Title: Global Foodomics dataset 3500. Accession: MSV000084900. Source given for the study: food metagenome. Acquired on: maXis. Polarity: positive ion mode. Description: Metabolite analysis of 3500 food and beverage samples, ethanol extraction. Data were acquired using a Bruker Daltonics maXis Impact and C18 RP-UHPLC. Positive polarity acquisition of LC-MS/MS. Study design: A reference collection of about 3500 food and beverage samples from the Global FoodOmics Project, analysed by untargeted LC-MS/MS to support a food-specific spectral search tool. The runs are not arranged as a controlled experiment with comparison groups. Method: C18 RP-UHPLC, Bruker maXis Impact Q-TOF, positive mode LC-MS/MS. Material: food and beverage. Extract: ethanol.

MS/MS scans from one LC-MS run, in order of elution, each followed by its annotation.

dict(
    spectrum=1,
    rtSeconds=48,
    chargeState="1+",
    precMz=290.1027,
    msms=[(290.1009, 19, "C15H16NO5+ (precursor)"), (168.0667, 7, "C8H10NO3+"), (161.0603, 4, "C10H9O2+"), (147.0419, 29), (139.0611, 7), (139.0386, 11, "C7H7O3+"), (138.0551, 100, "C7H8NO2+"), (126.0553, 7, "C6H8NO2+"), (123.0433, 23, "C7H7O2+"), (122.0638, 5), (122.0399, 6), (121.0295, 15, "C7H5O2+"), (119.0506, 6), (110.0608, 4, "C6H8NO+")]
)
The ion is C15H16NO5+.
Structure candidates for C15H15NO5 [M+H]+, most likely first: Oc1cc(O)c2c(c1)NC(c1ccc(O)c(O)c1)C(O)C2 0.07; Nc1cc(O)c2c(c1)OC(c1ccc(O)c(O)c1)C(O)C2 0.07; something else 0.86

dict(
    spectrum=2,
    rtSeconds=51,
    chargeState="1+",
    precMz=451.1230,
    msms=[(385.0915, 25, "C20H17O8+ (loss of CH6O3)"), (343.0787, 13), (265.0736, 16), (247.0596, 22, "C13H11O5+"), (229.0493, 17, "C13H9O4+"), (219.0619, 11), (218.0520, 12), (217.0489, 100, "C12H9O4+"), (179.0355, 15), (177.0534, 11), (175.0385, 16, "C10H7O3+"), (163.0390, 23, "C9H7O3+"), (151.0403, 10), (139.0395, 97, "C7H7O3+")]
)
The ion is C21H23O11+.

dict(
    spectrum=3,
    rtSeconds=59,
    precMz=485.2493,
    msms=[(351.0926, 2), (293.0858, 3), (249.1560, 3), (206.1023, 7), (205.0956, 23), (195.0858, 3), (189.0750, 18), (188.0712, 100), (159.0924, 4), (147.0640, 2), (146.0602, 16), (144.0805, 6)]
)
Not annotated.

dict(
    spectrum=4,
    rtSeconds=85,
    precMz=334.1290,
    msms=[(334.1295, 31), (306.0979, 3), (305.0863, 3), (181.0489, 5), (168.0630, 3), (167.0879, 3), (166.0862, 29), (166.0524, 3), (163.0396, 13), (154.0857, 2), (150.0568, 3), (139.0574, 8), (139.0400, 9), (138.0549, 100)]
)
Not annotated.

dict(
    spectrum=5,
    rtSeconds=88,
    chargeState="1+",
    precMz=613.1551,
    msms=[(308.0841, 9), (307.0811, 54, "C15H15O7+"), (290.0737, 1), (289.0708, 7, "C15H13O6+"), (247.0597, 1), (223.0596, 3), (195.0653, 1), (182.0529, 1), (181.0495, 15, "C9H9O4+"), (169.0493, 9, "C8H9O4+"), (163.0390, 5, "C9H7O3+"), (151.0389, 8, "C8H7O3+"), (140.0425, 8), (139.0388, 100, "C7H7O3+")]
)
The ion is C30H29O14+. Likely class: Flavonoids.
